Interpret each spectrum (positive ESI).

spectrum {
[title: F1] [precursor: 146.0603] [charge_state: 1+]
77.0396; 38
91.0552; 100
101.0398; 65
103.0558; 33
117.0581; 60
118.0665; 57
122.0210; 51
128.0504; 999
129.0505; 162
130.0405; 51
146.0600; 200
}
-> The ion is C9H8NO+. Class: Isoquinolines and derivatives. May be an in-source fragment. Confidence 1.00. Observed at 2.4 min.
Annotated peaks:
- m/z 91.0552 C7H7+ (loss of C2HNO)
- m/z 101.0398 C8H5+ (loss of CH3NO)
- m/z 118.0665 C8H8N+ (loss of CO)
- m/z 128.0504 C9H6N+ (loss of H2O)
- m/z 146.0600 C9H8NO+ (precursor)

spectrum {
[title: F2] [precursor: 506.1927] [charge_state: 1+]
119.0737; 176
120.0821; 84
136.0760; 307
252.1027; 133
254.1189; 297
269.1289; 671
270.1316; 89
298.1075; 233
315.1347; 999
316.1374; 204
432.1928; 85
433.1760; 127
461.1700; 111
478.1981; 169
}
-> C27H28N3O7+; most likely C27H27N3O7 as [M+H]+. No structure assigned. Class: Carboxylic acids and derivatives. Confidence 0.98. Observed at 2.7 min.
Annotated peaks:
- m/z 119.0737 C8H9N+•
- m/z 120.0821 C8H10N+
- m/z 136.0760 C8H10NO+
- m/z 252.1027 C16H14NO2+
- m/z 254.1189 C16H16NO2+
- m/z 269.1289 C16H17N2O2+
- m/z 298.1075 C17H16NO4+
- m/z 315.1347 C17H19N2O4+
- m/z 432.1928 C25H26N3O4+ (loss of C2H2O3)
- m/z 433.1760 C25H25N2O5+ (loss of C2H3NO2)
- m/z 461.1700 C26H25N2O6+ (loss of CH3NO)
- m/z 478.1981 C26H28N3O6+ (loss of CO)
Possible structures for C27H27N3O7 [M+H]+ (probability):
- NC1Cc2ccc(O)c(c2)Oc2ccc(cc2)CC(C(=O)O)NC(=O)C(Cc2ccc(O)cc2)NC1=O (in silico): 14%
- NC1Cc2ccc(cc2)Oc2cc(ccc2O)CC(C(=O)O)N=C(O)C(Cc2ccc(O)cc2)N=C1O (in silico): 3%
- other: 83%

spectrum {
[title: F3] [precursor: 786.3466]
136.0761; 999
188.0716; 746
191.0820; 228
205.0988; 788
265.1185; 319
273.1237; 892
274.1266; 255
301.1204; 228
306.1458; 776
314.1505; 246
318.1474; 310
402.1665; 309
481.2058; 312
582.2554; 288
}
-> Not annotated. Observed at 3.5 min.

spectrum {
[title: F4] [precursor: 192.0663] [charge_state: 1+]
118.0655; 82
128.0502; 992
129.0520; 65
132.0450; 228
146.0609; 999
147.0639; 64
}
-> [M+H]+, C10H9NO3, O=C(O)CC1C(=O)Nc2ccccc21, (2-oxo-2,3-dihydro-1H-indol-3-yl)acetic acid [level 2]. Class: Indoles and derivatives. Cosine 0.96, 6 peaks. Observed at 2.5 min.
Annotated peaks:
- m/z 118.0655 C8H8N+ (loss of C2H2O3)
- m/z 128.0502 C9H6N+ (loss of CH2O2 + H2O)
- m/z 132.0450 C8H6NO+ (piece *C1C(=O)Nc2ccccc21)
- m/z 146.0609 C9H8NO+ (loss of CH2O2)

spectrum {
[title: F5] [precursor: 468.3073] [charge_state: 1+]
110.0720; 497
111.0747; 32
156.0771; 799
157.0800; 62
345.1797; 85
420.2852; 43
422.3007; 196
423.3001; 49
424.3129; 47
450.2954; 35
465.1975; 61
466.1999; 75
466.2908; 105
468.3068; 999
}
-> C24H42N3O6+; most likely C24H41N3O6 as [M+H]+. No structure assigned. Class: Carboxylic acids and derivatives. Confidence 0.91. Observed at 3.9 min.
Annotated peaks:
- m/z 110.0720 C5H8N3+
- m/z 156.0771 C6H10N3O2+
- m/z 420.2852 C23H38N3O4+ (loss of CH4O2)
- m/z 422.3007 C23H40N3O4+ (loss of CH2O2)
- m/z 468.3068 C24H42N3O6+ (precursor)

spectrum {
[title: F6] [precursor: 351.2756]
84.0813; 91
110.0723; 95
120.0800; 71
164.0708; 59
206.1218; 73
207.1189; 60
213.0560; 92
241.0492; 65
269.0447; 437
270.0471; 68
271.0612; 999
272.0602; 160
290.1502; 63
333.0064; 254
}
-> Unknown. Observed at 2.9 min.

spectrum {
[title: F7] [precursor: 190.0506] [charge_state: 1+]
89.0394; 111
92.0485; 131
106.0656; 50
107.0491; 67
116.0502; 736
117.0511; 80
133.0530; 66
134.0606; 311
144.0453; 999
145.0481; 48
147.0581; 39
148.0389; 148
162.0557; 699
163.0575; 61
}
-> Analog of 3-Cyano-7-hydroxycoumarin (N#Cc1cc2ccc(O)cc2oc1=O); mass difference +2.0157, +H2. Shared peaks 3, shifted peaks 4. That gives C10H7NO3 ([M+H]+). Most simply two more hydrogens (a reduced form), position undetermined. The formula is firmer than the structure. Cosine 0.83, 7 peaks. Observed at 1.5 min.
Annotated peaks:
- m/z 89.0394 C7H5+
- m/z 106.0656 C7H8N+ (loss of C3O3)
- m/z 107.0491 C7H7O+ (loss of C3HNO2)
- m/z 116.0502 C8H6N+ (loss of C2H2O3)
- m/z 134.0606 C8H8NO+ (loss of C2O2)
- m/z 144.0453 C9H6NO+ (loss of CH2O2)
- m/z 162.0557 C9H8NO2+ (loss of CO)

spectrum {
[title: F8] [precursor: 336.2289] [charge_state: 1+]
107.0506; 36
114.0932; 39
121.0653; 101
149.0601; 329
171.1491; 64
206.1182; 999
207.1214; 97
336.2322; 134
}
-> C18H30N3O3+; most likely C18H29N3O3 as [M+H]+. No structure assigned. Class: Phenols. Confidence 0.97. Observed at 1.9 min.
Annotated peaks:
- m/z 121.0653 C8H9O+
- m/z 149.0601 C9H9O2+
- m/z 171.1491 C9H19N2O+
- m/z 206.1182 C12H16NO2+
- m/z 336.2322 C18H30N3O3+ (precursor)
Possible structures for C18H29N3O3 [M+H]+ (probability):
- CC(=O)NCCCCNCCCNC(=O)CCc1ccc(O)cc1 (in silico): 22%
- other: 78%

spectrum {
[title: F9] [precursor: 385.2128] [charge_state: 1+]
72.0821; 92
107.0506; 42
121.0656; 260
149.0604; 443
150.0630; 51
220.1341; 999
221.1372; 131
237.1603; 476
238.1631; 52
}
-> The ion is C22H29N2O4+. Confidence 0.99. Observed at 3.8 min.
Annotated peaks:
- m/z 72.0821 C4H10N+
- m/z 107.0506 C7H7O+
- m/z 121.0656 C8H9O+
- m/z 149.0604 C9H9O2+
- m/z 220.1341 C13H18NO2+
- m/z 237.1603 C13H21N2O2+

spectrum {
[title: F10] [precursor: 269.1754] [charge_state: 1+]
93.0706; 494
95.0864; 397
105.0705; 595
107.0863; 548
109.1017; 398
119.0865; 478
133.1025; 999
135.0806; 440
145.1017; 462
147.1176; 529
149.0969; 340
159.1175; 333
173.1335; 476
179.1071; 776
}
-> The ion is C15H25O4+. Class: Prenol lipids. Confidence 1.00. Observed at 2.6 min.
Annotated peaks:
- m/z 93.0706 C7H9+
- m/z 95.0864 C7H11+
- m/z 105.0705 C8H9+
- m/z 107.0863 C8H11+
- m/z 109.1017 C8H13+
- m/z 119.0865 C9H11+
- m/z 133.1025 C10H13+
- m/z 135.0806 C9H11O+
- m/z 145.1017 C11H13+
- m/z 147.1176 C11H15+
- m/z 149.0969 C10H13O+
- m/z 159.1175 C12H15+
- m/z 173.1335 C13H17+ (loss of C2H8O4)
- m/z 179.1071 C11H15O2+ (loss of C4H10O2)
Possible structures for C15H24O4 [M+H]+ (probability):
- Deoxydihydro-artemisinin, CC1CCC2C(C)C(O)OC3OC4(C)CCC1C32O4: 6%
- CC1CCC2C(C)COC3OC4(C)CCC1C32OO4: 4%
- other: 90%

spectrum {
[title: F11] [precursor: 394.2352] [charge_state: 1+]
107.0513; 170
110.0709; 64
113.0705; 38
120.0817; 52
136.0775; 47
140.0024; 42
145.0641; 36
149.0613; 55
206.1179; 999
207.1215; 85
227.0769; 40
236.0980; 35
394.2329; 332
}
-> C20H32N3O5+; most likely C20H31N3O5 as [M+H]+. No structure assigned. Confidence 0.94. Observed at 1.8 min.
Annotated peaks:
- m/z 110.0709 C5H8N3+
- m/z 120.0817 C8H10N+
- m/z 136.0775 C8H10NO+
- m/z 149.0613 C9H9O2+
- m/z 206.1179 C12H16NO2+
- m/z 394.2329 C20H32N3O5+ (precursor)
Possible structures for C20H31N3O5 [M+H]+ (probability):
- O=C(O)CCC(=O)NCCCCNCCCNC(=O)CCc1ccc(O)cc1 (in silico): 23%
- other: 77%

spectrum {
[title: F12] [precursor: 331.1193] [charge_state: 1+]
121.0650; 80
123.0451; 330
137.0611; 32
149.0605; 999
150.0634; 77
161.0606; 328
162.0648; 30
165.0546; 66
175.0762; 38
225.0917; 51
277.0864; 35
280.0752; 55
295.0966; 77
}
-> C18H19O6+; most likely C18H18O6 as [M+H]+. No structure assigned. Class: Furanoid lignans. Confidence 0.96. Observed at 3.2 min.
Annotated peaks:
- m/z 121.0650 C8H9O+
- m/z 123.0451 C7H7O2+
- m/z 149.0605 C9H9O2+
- m/z 161.0606 C10H9O2+
- m/z 165.0546 C9H9O3+
- m/z 225.0917 C15H13O2+
- m/z 295.0966 C18H15O4+ (loss of 2 H2O)
Possible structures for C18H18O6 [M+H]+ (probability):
- 3,4-bis[(3,4-dihydroxyphenyl)methyl]oxolan-2-one, O=C1OCC(Cc2ccc(O)c(O)c2)C1Cc1ccc(O)c(O)c1: 13%
- O=C1OCC(Cc2cc(O)cc(O)c2)C1Cc1cc(O)cc(O)c1 (in silico): 6%
- other: 81%

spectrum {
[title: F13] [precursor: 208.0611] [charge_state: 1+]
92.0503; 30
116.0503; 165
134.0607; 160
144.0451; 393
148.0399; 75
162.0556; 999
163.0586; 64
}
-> C10H10NO4+; most likely C10H9NO4 as [M+H]+. No structure assigned. Class: Indoles and derivatives. Confidence 1.00. Observed at 1.5 min.
Annotated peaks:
- m/z 116.0503 C8H6N+ (loss of C2H4O4)
- m/z 134.0607 C8H8NO+ (loss of C2H2O3)
- m/z 144.0451 C9H6NO+ (loss of CH2O2 + H2O)
- m/z 148.0399 C8H6NO2+ (loss of C2H4O2)
- m/z 162.0556 C9H8NO2+ (loss of CH2O2)
Possible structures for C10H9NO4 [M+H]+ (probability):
- 2-(7-hydroxy-2-oxo-1,3-dihydroindol-3-yl)acetic acid, O=C(O)CC1C(=O)Nc2c(O)cccc21: 14%
- 2-(6-hydroxy-2-oxo-1,3-dihydroindol-3-yl)acetic acid, O=C(O)CC1C(=O)Nc2cc(O)ccc21: 5%
- 2-(5-hydroxy-2-oxo-1,3-dihydroindol-3-yl)acetic acid, O=C(O)CC1C(=O)Nc2ccc(O)cc21 (in silico): 3%
- other: 78%

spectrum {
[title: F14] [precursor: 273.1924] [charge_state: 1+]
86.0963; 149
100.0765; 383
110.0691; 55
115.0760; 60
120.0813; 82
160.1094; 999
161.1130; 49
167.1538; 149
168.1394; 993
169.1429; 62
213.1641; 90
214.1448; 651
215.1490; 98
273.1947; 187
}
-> C12H25N4O3+; most likely C12H24N4O3 as [M+H]+. No structure assigned. Class: Carboxylic acids and derivatives. Confidence 0.96. Observed at 2.3 min.
Annotated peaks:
- m/z 86.0963 C5H12N+
- m/z 100.0765 C5H10NO+
- m/z 115.0760 C6H11O2+
- m/z 120.0813 C8H10N+
- m/z 160.1094 C6H14N3O2+
- m/z 168.1394 C10H18NO+
- m/z 214.1448 C11H20NO3+ (loss of CH5N3)
- m/z 273.1947 C12H25N4O3+ (precursor)
Possible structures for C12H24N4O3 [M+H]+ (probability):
- CCC(C)C(NC(=O)CCCCNC(=N)N)C(=O)O (in silico): 18%
- CC(C)CC(NC(=O)CCCCNC(=N)N)C(=O)O (in silico): 4%
- other: 78%

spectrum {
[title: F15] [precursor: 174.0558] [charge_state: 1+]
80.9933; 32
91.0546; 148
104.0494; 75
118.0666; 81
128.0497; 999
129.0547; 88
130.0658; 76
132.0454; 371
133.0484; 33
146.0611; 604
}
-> The ion is C10H8NO2+. Class: Indoles and derivatives. Confidence 1.00. Observed at 2.4 min.
Annotated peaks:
- m/z 91.0546 C7H7+ (loss of C3HNO2)
- m/z 104.0494 C7H6N+ (loss of C3H2O2)
- m/z 118.0666 C8H8N+ (loss of C2O2)
- m/z 128.0497 C9H6N+ (loss of CH2O2)
- m/z 130.0658 C9H8N+ (loss of CO2)
- m/z 132.0454 C8H6NO+ (loss of C2H2O)
- m/z 146.0611 C9H8NO+ (loss of CO)
Possible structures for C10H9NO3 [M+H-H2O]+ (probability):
- (2-oxo-2,3-dihydro-1H-indol-3-yl)acetic acid, O=C(O)CC1C(O)=Nc2ccccc21: 30%
- other: 70%

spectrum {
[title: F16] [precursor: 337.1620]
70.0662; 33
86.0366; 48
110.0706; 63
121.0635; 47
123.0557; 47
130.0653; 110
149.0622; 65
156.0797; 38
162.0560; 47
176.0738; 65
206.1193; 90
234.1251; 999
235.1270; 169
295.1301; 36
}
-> Unassigned. Observed at 2.0 min.

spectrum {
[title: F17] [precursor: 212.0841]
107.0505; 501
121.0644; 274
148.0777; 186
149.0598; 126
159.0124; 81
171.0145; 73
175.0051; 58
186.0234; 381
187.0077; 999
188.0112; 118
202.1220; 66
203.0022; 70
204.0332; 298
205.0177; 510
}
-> Unknown. Observed at 3.8 min.

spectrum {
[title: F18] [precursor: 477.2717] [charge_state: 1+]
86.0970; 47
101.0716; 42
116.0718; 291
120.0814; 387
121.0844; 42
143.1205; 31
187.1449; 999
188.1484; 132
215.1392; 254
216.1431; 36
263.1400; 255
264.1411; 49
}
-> C24H37N4O6+; most likely C24H36N4O6 as [M+H]+. No structure assigned. Class: Polypeptides. Confidence 0.99. Observed at 3.4 min.
Annotated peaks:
- m/z 86.0970 C5H12N+
- m/z 101.0716 C4H9N2O+
- m/z 116.0718 C5H10NO2+
- m/z 120.0814 C8H10N+
- m/z 187.1449 C9H19N2O2+
- m/z 215.1392 C10H19N2O3+
- m/z 263.1400 C14H19N2O3+
Possible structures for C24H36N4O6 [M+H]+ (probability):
- CCC(C)C(NC(=O)C(N)C(C)O)C(=O)NC(Cc1ccccc1)C(=O)N1CCCC1C(=O)O (in silico): 13%
- CC(C)CC(NC(=O)C(N)C(C)O)C(=O)NC(Cc1ccccc1)C(=O)N1CCCC1C(=O)O (in silico): 8%
- other: 79%

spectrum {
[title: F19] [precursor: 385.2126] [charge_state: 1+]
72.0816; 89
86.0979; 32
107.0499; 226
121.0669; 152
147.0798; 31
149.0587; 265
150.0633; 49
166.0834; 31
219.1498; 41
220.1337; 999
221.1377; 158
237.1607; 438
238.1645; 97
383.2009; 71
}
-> The ion is C22H29N2O4+. Confidence 0.99. Observed at 3.6 min.
Annotated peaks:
- m/z 72.0816 C4H10N+
- m/z 107.0499 C7H7O+
- m/z 219.1498 C13H19N2O+
- m/z 220.1337 C13H18NO2+
- m/z 237.1607 C13H21N2O2+

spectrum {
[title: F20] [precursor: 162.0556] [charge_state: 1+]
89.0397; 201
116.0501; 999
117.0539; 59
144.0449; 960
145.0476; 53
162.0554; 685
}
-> C9H8NO2+; most likely C9H7NO2 as [M+H]+. No structure assigned. Confidence 0.99. Observed at 2.5 min.
Annotated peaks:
- m/z 89.0397 C7H5+ (loss of C2H3NO2)
- m/z 116.0501 C8H6N+ (loss of CH2O2)
- m/z 144.0449 C9H6NO+ (loss of H2O)
- m/z 162.0554 C9H8NO2+ (precursor)
Possible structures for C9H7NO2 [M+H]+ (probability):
- 2,4-Quinolinediol, Oc1cc(O)c2ccccc2n1: 21%
- 2,8-Quinolinediol, O=c1ccc2cccc(O)c2[nH]1: 6%
- quinoline-2,6-diol, Oc1ccc2nc(O)ccc2c1: 4%
- 7-hydroxy-1H-quinolin-2-one, O=c1ccc2ccc(O)cc2[nH]1: 4%
- other: 65%

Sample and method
Species: Mus musculus
Instrument: maXis
Health: healthy
Treatment: Salmonella infection
Extract: 50% methanol
Sex: male
Method: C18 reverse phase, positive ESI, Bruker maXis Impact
Time: day 15
Material: feces
Project: SEED - Mouse Fecal Samples
